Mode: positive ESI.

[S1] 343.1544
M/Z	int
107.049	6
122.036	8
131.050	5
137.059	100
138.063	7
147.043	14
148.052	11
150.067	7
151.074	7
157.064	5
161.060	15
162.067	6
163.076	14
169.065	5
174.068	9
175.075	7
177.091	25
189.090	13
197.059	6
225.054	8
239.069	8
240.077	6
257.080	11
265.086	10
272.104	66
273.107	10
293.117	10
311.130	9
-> Composition C20H23O5+; not identified further. Estimated probability 1.00. It comes off at 304 s.
Annotated peaks: m/z 293.117 C19H17O3+; m/z 272.104 C16H16O4+•; m/z 265.086 C17H13O3+; m/z 257.080 C15H13O4+; m/z 225.054 C14H9O3+; m/z 197.059 C13H9O2+; m/z 189.090 C12H13O2+; m/z 177.091 C11H13O2+; m/z 175.075 C11H11O2+; m/z 169.065 C12H9O+; m/z 163.076 C10H11O2+; m/z 161.060 C10H9O2+; m/z 157.064 C11H9O+; m/z 151.074 C9H11O2+; m/z 148.052 C9H8O2+•; m/z 147.043 C9H7O2+; m/z 137.059 C8H9O2+; m/z 131.050 C9H7O+; m/z 107.049 C7H7O+

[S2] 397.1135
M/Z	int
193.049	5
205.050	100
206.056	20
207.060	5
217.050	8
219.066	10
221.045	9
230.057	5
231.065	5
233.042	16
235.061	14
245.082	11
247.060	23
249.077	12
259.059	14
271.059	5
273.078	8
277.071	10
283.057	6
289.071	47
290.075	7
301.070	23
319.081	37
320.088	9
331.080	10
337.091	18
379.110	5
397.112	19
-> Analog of Isobiflorin (Cc1cc(=O)c2c(O)cc(O)c(C3OC(CO)C(O)C(O)C3O)c2o1); mass difference +42.0106, +C2H2O. (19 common, 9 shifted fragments) So [M+H]+ of C18H20O10. The scaffold is a hypothesis. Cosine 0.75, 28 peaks. It comes off at 183 s.
Annotated peaks: m/z 397.112 precursor; m/z 337.091 C16H17O8+; m/z 319.081 C16H15O7+; m/z 301.070 C16H13O6+; m/z 289.071 C15H13O6+; m/z 277.071 C14H13O6+; m/z 271.059 C15H11O5+; m/z 247.060 C13H11O5+; m/z 235.061 C12H11O5+; m/z 231.065 C13H11O4+; m/z 219.066 C12H11O4+; m/z 217.050 C12H9O4+; m/z 205.050 C11H9O4+; m/z 193.049 C10H9O4+

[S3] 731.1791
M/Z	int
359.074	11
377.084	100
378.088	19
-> Composition C32H36NaO18+; not identified further. Class: Organooxygen compounds. Estimated probability 1.00. It comes off at 148 s.
Annotated peaks: m/z 377.084 C16H18NaO9+; m/z 359.074 C16H16NaO8+

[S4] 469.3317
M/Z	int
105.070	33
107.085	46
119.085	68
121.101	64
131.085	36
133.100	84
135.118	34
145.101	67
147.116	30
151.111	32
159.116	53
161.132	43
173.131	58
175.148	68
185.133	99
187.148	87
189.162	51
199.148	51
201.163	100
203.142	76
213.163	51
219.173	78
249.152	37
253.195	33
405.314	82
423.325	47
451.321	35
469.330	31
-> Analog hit: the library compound | C=C(C)C1CCC2(C(=O)O)CCC3(C)C(CCC4C5(C)CCC(=O)C(C)(C)C5C(O)CC43C)C12 | [M+H]+ | delta -2.0157 | -H2. 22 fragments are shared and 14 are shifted. Likely C30H44O4, observed as [M+H]+. Most simply two fewer hydrogens (one more ring or double bond), position undetermined. Treat the relationship as a lead only. It comes off at 324 s.
Annotated peaks: m/z 469.330 precursor; m/z 451.321 C30H43O3+; m/z 405.314 C29H41O+; m/z 219.173 C15H23O+; m/z 213.163 C16H21+; m/z 203.142 C14H19O+; m/z 201.163 C15H21+; m/z 199.148 C15H19+; m/z 187.148 C14H19+; m/z 185.133 C14H17+; m/z 175.148 C13H19+; m/z 161.132 C12H17+; m/z 159.116 C12H15+; m/z 147.116 C11H15+; m/z 145.101 C11H13+; m/z 133.100 C10H13+; m/z 131.085 C10H11+; m/z 121.101 C9H13+; m/z 119.085 C9H11+; m/z 107.085 C8H11+; m/z 105.070 C8H9+

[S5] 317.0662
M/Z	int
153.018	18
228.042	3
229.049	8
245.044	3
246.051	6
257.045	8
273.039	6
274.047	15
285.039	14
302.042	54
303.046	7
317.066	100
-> Composition C16H13O7+; not identified further. Class: Flavonoids. Estimated probability 1.00. It comes off at 301 s.
Annotated peaks: m/z 317.066 precursor; m/z 302.042 C15H10O7+•; m/z 285.039 C15H9O6+; m/z 274.047 C14H10O6+•; m/z 273.039 C14H9O6+; m/z 257.045 C14H9O5+; m/z 246.051 C13H10O5+•; m/z 245.044 C13H9O5+; m/z 229.049 C13H9O4+; m/z 153.018 C7H5O4+

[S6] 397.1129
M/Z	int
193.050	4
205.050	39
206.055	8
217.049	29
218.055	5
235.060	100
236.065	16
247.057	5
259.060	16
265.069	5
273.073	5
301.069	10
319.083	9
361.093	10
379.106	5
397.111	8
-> Ion C18H21O10+, likely [M+H]+ of C18H20O10; structure open. Estimated probability 0.98. It comes off at 219 s.
Candidates for C18H20O10 [M+H]+, with the chance of each: CC(=O)OCC1OC(c2c(O)cc(O)c3c(=O)cc(C)oc23)C(O)C(O)C1O: 0.15; not listed: 0.85
Annotated peaks: m/z 397.111 precursor; m/z 361.093 C18H17O8+; m/z 301.069 C16H13O6+; m/z 259.060 C14H11O5+; m/z 235.060 C12H11O5+; m/z 217.049 C12H9O4+; m/z 205.050 C11H9O4+; m/z 193.050 C10H9O4+

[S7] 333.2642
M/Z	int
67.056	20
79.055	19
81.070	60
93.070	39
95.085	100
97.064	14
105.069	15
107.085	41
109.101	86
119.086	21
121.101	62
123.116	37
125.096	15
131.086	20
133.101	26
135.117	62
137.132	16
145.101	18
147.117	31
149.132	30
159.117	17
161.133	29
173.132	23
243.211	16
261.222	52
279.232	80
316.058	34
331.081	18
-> Ion C18H37O5+, likely [M+H]+ of C18H36O5; structure open. Class: Fatty Acyls. Estimated probability 0.96. It comes off at 309 s.
Annotated peaks: m/z 279.232 C18H31O2+; m/z 261.222 C18H29O+; m/z 243.211 C18H27+; m/z 173.132 C13H17+; m/z 161.133 C12H17+; m/z 159.117 C12H15+; m/z 149.132 C11H17+; m/z 147.117 C11H15+; m/z 145.101 C11H13+; m/z 137.132 C10H17+; m/z 135.117 C10H15+; m/z 133.101 C10H13+; m/z 131.086 C10H11+; m/z 125.096 C8H13O+; m/z 123.116 C9H15+; m/z 121.101 C9H13+; m/z 119.086 C9H11+; m/z 109.101 C8H13+; m/z 107.085 C8H11+; m/z 97.064 C6H9O+; m/z 95.085 C7H11+; m/z 93.070 C7H9+; m/z 81.070 C6H9+; m/z 79.055 C6H7+

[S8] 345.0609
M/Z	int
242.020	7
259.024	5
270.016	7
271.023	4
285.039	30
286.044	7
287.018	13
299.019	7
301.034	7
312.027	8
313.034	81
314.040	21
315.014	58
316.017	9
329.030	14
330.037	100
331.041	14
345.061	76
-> Composition C17H13O8+; not identified further. Class: Tannins. Estimated probability 1.00. It comes off at 315 s.
Annotated peaks: m/z 345.061 precursor; m/z 330.037 C16H10O8+•; m/z 329.030 C16H9O8+; m/z 313.034 C16H9O7+; m/z 301.034 C15H9O7+; m/z 285.039 C15H9O6+; m/z 259.024 C13H7O6+

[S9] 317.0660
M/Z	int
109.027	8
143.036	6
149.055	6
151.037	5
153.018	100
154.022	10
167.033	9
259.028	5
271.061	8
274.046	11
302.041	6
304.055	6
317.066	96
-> Composition C16H13O7+; not identified further. Estimated probability 0.95. It comes off at 272 s.
Annotated peaks: m/z 317.066 precursor; m/z 274.046 C14H10O6+•; m/z 271.061 C15H11O5+; m/z 167.033 C8H7O4+; m/z 153.018 C7H5O4+

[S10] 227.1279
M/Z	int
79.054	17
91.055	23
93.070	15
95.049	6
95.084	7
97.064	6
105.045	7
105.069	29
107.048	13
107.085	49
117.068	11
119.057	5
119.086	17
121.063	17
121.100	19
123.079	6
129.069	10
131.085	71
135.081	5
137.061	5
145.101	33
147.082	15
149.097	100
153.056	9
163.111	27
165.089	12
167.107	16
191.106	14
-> Level 2: 12-hydroxyjasmonic acid | C12H18O4 | [M+H]+ | O=C(O)CC1CCC(=O)C1CC=CCCO. It comes off at 197 s.
Annotated peaks: m/z 191.106 C12H15O2+; m/z 167.107 C10H15O2+ from *C1CCC(=O)C1CC=CCCO; m/z 163.111 C11H15O+; m/z 149.097 C10H13O+; m/z 145.101 C11H13+; m/z 131.085 C10H11+; m/z 129.069 C10H9+; m/z 119.086 C9H11+; m/z 107.085 C8H11+; m/z 107.048 C7H7O+; m/z 105.069 C8H9+; m/z 97.064 C6H9O+; m/z 95.049 C6H7O+; m/z 93.070 C7H9+; m/z 91.055 C7H7+; m/z 79.054 C6H7+

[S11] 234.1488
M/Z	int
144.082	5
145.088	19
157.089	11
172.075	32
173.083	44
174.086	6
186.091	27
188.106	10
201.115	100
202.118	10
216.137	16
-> Composition C14H20NO2+; not identified further. Class: Indoles and derivatives. Estimated probability 1.00. It comes off at 238 s.
Annotated peaks: m/z 216.137 C14H18NO+; m/z 201.115 C13H15NO+•; m/z 188.106 C12H14NO+; m/z 186.091 C12H12NO+; m/z 173.083 C11H11NO+•; m/z 172.075 C11H10NO+; m/z 157.089 C11H11N+•; m/z 145.088 C10H11N+•; m/z 144.082 C10H10N+

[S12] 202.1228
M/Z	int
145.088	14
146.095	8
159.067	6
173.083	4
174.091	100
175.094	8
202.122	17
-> Ion C13H16NO+, likely [M+H]+ of C13H15NO; structure open. Class: Quinolines and derivatives. Estimated probability 0.92. It comes off at 224 s.
Candidates for C13H15NO [M+H]+, with the chance of each: 6-ethoxy-2,4-dimethylquinoline, CCOc1ccc2nc(C)cc(C)c2c1: 0.53; not listed: 0.47
Annotated peaks: m/z 202.122 precursor; m/z 174.091 C11H12NO+; m/z 145.088 C10H11N+•

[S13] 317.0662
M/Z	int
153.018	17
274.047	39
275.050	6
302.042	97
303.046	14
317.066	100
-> Composition C16H13O7+; not identified further. Class: Flavonoids. Estimated probability 1.00. It comes off at 276 s.
Annotated peaks: m/z 317.066 precursor; m/z 302.042 C15H10O7+•; m/z 274.047 C14H10O6+•; m/z 153.018 C7H5O4+

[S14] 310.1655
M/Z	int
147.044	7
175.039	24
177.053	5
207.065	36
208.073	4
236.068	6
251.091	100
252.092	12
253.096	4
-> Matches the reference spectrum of Sinapine. Formula C16H24NO5, ion [M]+, structure COc1cc(C=CC(=O)OCC[N+](C)(C)C)cc(OC)c1O. A positional isomer or stereoisomer could give the same spectrum. It comes off at 188 s.
Annotated peaks: m/z 251.091 C13H15O5+ from *CCOC(=O)C=Cc1cc(OC)c(O)c(OC)c1; m/z 207.065 C11H11O4+ from *C(=O)C=Cc1cc(OC)c(O)c(OC)c1; m/z 147.044 C9H7O2+ coumaroyl acylium

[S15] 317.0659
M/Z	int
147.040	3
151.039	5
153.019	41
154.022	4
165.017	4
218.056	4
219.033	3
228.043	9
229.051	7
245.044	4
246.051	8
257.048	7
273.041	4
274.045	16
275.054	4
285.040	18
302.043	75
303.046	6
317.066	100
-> Composition C16H13O7+; not identified further. Possibly formed in the source. Estimated probability 0.94. It comes off at 246 s.
Annotated peaks: m/z 317.066 precursor; m/z 302.043 C15H10O7+•; m/z 285.040 C15H9O6+; m/z 275.054 C14H11O6+; m/z 246.051 C13H10O5+•; m/z 245.044 C13H9O5+; m/z 165.017 C8H5O4+; m/z 153.019 C7H5O4+; m/z 151.039 C8H7O3+

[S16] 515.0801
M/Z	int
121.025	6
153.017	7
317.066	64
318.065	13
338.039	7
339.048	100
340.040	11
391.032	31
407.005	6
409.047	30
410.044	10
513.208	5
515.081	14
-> Ion C22H20NaO13+, likely [M+Na]+ of C22H20O13; structure open. Estimated probability 0.92. It comes off at 269 s.
Annotated peaks: m/z 515.081 precursor; m/z 410.044 C15H15NaO12+•; m/z 340.040 C12H13NaO10+•; m/z 339.048 C16H12NaO7+; m/z 317.066 C16H13O7+

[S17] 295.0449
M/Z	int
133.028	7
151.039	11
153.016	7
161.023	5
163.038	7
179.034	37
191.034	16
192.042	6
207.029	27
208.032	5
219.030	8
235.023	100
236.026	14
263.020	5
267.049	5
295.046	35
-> Ion C13H11O8+, likely [M+H]+ of C13H10O8; structure open. Estimated probability 0.92. It comes off at 205 s.
Annotated peaks: m/z 295.046 precursor; m/z 235.023 C11H7O6+; m/z 207.029 C10H7O5+; m/z 191.034 C10H7O4+; m/z 179.034 C9H7O4+; m/z 161.023 C9H5O3+; m/z 151.039 C8H7O3+; m/z 133.028 C8H5O2+

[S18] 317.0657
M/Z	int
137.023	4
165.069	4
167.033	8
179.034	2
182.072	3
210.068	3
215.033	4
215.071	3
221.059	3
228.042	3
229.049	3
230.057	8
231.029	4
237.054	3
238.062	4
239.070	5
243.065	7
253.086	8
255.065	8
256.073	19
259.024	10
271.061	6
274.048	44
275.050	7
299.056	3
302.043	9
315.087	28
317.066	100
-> Composition C16H13O7+; not identified further. Estimated probability 1.00. It comes off at 323 s.
Annotated peaks: m/z 317.066 precursor; m/z 302.043 C15H10O7+•; m/z 299.056 C16H11O6+; m/z 274.048 C14H10O6+•; m/z 271.061 C15H11O5+; m/z 259.024 C13H7O6+; m/z 256.073 C15H12O4+•; m/z 255.065 C15H11O4+; m/z 243.065 C14H11O4+; m/z 239.070 C15H11O3+; m/z 237.054 C15H9O3+; m/z 231.029 C12H7O5+; m/z 230.057 C13H10O4+•; m/z 229.049 C13H9O4+; m/z 221.059 C15H9O2+; m/z 215.071 C13H11O3+; m/z 215.033 C12H7O4+; m/z 179.034 C9H7O4+; m/z 167.033 C8H7O4+; m/z 137.023 C7H5O3+

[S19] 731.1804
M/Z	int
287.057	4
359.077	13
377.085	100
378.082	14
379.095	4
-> Composition C32H36NaO18+; not identified further. Class: Organooxygen compounds. Estimated probability 1.00. It comes off at 161 s.
Annotated peaks: m/z 359.077 C18H15O8+

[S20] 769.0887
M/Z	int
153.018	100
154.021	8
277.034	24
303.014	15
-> Composition C34H25O21+; not identified further. Class: Tannins. Estimated probability 0.98. It comes off at 219 s.
Annotated peaks: m/z 277.034 C13H9O7+; m/z 153.018 C7H5O4+

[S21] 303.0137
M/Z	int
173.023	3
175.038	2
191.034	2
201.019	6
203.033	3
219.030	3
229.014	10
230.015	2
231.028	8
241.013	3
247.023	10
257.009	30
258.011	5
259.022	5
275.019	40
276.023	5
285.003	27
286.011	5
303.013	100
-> [M+H]+ of Ellagic acid (C14H6O8); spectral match. O=c1oc2c(O)c(O)cc3c(=O)oc4c(O)c(O)cc1c4c23 Possibly an in-source product of S20. It comes off at 221 s.
Annotated peaks: m/z 303.013 precursor; m/z 275.019 C13H7O7+; m/z 247.023 C12H7O6+; m/z 231.028 C12H7O5+; m/z 219.030 C11H7O5+; m/z 203.033 C11H7O4+

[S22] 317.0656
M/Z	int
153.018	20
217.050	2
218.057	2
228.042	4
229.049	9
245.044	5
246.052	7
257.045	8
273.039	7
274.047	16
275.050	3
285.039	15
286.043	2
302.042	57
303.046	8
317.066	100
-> Composition C16H13O7+; not identified further. Class: Flavonoids. Estimated probability 1.00. It comes off at 302 s.
Annotated peaks: m/z 317.066 precursor; m/z 302.042 C15H10O7+•; m/z 285.039 C15H9O6+; m/z 274.047 C14H10O6+•; m/z 273.039 C14H9O6+; m/z 257.045 C14H9O5+; m/z 246.052 C13H10O5+•; m/z 245.044 C13H9O5+; m/z 229.049 C13H9O4+; m/z 217.050 C12H9O4+; m/z 153.018 C7H5O4+

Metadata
Source given for the study: food metagenome
Instrument: maXis
Study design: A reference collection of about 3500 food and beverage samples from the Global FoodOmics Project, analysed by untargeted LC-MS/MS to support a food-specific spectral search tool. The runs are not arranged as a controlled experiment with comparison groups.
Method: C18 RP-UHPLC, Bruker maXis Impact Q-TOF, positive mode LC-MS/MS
Extract: ethanol
Material: food and beverage
Study: Global Foodomics dataset 3500
